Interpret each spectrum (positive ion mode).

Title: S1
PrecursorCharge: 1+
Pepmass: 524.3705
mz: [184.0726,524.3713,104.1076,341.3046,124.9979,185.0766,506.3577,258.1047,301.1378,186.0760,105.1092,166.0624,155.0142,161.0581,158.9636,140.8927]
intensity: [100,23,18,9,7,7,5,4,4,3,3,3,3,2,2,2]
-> [M+H]+ of LPC 18:0, C26H54NO7P (rule-based lipid annotation). Eluted at 569 s.
Assigned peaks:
  524.3713: C26H55NO7P+ (precursor)
  506.3577: C26H53NO6P+ loss of H2O
  341.3046: C21H41O3+ loss of C5H14NO4P
  301.1378: C11H26O7P+
  184.0726: C5H15NO4P+
  104.1076: C5H14NO+

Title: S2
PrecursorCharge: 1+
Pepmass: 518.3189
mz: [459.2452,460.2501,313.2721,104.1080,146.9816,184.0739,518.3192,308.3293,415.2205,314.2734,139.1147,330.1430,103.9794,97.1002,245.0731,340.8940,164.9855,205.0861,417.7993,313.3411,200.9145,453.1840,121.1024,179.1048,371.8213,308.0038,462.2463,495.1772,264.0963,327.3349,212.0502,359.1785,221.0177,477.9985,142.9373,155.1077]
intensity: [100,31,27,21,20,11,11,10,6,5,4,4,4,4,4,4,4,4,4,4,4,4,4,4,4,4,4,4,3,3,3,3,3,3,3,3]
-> [M+Na]+ of LPC 16:0, C24H50NO7P. Eluted at 522 s.
Assigned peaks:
  518.3192: C24H50NNaO7P+ (precursor)
  459.2452: C21H41NaO7P+ loss of C3H9N
  415.2205: C19H37NaO6P+ loss of C5H13NO
  330.1430: C13H26NNaO5P+ loss of C11H24O2
  313.2721: C19H37O3+
  308.3293: C21H42N+
  146.9816: C2H5NaO4P+
  104.1080: C5H14NO+
  97.1002: C7H13+

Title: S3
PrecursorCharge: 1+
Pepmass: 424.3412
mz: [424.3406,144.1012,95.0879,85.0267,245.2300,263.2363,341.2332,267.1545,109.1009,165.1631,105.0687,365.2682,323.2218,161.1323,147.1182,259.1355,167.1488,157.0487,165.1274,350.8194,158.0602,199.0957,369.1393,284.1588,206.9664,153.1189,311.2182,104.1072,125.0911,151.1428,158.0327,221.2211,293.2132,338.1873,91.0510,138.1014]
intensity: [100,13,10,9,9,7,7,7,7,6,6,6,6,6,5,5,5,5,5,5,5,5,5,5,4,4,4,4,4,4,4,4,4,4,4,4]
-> Lipid: CAR 18:2 (C25H45NO4, [M+H]+). Eluted at 536 s.
Assigned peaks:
  424.3406: C25H46NO4+ (precursor)
  365.2682: C22H37O4+ loss of C3H9N
  323.2218: C19H31O4+ loss of C6H15N
  311.2182: C18H31O4+ loss of C7H15N
  263.2363: C18H31O+ loss of C7H15NO3
  199.0957: C10H15O4+
  165.1631: C12H21+
  165.1274: C11H17O+
  161.1323: C12H17+
  158.0602: C10H8NO+
  157.0487: C7H9O4+
  144.1012: C7H14NO2+
  109.1009: C8H13+
  105.0687: C8H9+
  104.1072: C5H14NO+

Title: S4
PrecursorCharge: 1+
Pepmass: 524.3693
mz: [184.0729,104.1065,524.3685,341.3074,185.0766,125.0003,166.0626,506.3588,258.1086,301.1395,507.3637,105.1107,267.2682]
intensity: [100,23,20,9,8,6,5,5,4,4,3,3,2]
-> Fragments are those of a lysophosphatidylcholine. Mass fits LPC 18:0, C26H54NO7P, as [M+H]+. Branching and the place of the chain on the backbone are not determined. Eluted at 567 s.
Assigned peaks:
  524.3685: C26H55NO7P+ (precursor)
  506.3588: C26H53NO6P+ loss of H2O
  258.1086: C8H21NO6P+
  184.0729: C5H15NO4P+
  166.0626: C5H13NO3P+
  125.0003: C2H6O4P+
  104.1065: C5H14NO+

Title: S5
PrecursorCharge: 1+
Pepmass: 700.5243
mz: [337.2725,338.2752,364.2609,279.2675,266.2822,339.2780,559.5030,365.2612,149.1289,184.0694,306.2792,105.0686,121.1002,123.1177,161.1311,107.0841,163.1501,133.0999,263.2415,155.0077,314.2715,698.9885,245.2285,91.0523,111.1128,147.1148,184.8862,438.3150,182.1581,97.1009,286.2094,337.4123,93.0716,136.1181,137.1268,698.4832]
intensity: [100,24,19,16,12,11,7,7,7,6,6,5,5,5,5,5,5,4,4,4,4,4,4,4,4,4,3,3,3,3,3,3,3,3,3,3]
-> Composition C39H75NO7P+; not identified further. Class: Glycerophospholipids. Eluted at 807 s.
Assigned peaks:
  559.5030: C37H67O3+ loss of C2H8NO4P
  337.2725: C21H37O3+
  306.2792: C20H36NO+
  279.2675: C19H35O+
  266.2822: C18H36N+
  161.1311: C12H17+
  133.0999: C10H13+
  123.1177: C9H15+
  121.1002: C9H13+
  107.0841: C8H11+
  105.0686: C8H9+

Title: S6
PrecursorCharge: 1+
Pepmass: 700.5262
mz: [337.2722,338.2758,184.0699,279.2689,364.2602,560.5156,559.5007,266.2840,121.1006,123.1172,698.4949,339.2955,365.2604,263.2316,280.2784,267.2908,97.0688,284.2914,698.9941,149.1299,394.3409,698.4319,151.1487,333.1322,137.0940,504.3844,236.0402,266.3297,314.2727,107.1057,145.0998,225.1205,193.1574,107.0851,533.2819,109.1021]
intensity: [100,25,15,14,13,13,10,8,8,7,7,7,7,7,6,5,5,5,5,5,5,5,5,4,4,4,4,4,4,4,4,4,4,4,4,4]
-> Composition C39H75NO7P+; not identified further. Class: Glycerophospholipids. Eluted at 806 s.
Assigned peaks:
  560.5156: C33H71NO3P+ loss of C6H4O4
  394.3409: C21H49NO3P+
  337.2722: C21H37O3+
  279.2689: C19H35O+
  266.2840: C18H36N+
  193.1574: C13H21O+
  151.1487: C11H19+
  145.0998: C11H13+
  123.1172: C9H15+
  121.1006: C9H13+
  107.0851: C8H11+

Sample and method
Organism: Homo sapiens
MS platform: maXis
Method: aqueous extract, maXis
Material: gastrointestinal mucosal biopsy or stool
Study: Human dataset
MassIVE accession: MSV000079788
